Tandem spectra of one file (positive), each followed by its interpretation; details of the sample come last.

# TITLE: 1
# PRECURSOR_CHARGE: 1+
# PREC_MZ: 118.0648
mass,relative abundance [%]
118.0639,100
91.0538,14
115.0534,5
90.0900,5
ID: The ion is C8H8N+. Elutes at 175 s.

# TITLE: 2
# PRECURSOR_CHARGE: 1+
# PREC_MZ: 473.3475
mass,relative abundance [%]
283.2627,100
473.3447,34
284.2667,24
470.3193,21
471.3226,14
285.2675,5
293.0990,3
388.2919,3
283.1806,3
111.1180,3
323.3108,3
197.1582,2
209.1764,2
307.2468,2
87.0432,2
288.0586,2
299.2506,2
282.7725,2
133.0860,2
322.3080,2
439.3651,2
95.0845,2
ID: The ion is C26H49O7+. Another ion of the same compound would help confirm this. Elutes at 450 s.

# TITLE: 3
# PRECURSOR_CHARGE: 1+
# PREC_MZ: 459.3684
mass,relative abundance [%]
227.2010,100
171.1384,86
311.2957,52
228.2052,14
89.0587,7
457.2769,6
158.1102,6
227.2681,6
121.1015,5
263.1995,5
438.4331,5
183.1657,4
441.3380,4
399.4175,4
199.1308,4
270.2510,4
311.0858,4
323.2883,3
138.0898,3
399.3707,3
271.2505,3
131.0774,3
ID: Assigned ions: 227.2010 C14H27O2+, 171.1384 C10H19O2+. Ion C26H51O6+, likely [M+H]+ of C26H50O6; structure open. Elutes at 504 s.

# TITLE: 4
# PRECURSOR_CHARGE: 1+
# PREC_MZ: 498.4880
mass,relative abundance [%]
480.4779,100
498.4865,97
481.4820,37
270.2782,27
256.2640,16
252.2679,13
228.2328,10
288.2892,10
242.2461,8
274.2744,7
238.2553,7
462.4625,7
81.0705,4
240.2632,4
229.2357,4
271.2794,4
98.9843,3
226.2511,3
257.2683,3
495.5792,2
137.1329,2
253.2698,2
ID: Ion C31H64NO3+, likely [M+H]+ of C31H63NO3; structure open. Likely class: Sphingolipids. Elutes at 544 s.

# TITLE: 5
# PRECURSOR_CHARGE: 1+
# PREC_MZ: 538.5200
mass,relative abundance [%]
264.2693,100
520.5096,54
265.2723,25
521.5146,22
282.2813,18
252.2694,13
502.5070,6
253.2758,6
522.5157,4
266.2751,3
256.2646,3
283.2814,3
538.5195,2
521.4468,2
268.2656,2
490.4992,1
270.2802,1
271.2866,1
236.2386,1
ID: Lipid Cer 18:1;O2/16:0 (C34H67NO3, [M+H]+), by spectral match. Double-bond positions are not determined. Compound class: ceramide. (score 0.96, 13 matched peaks). Elutes at 591 s.

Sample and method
Source: Homo sapiens
Mass spectrometer: maXis impact HD
Preparation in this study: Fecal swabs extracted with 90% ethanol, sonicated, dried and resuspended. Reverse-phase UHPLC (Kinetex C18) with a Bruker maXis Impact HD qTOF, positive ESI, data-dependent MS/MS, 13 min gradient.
Extract: 90% ethanol-water
Material: stool (fecal swab)
Method: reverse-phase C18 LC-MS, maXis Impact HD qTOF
Project: American Gut Phase 1 - Metabolomics
MassIVE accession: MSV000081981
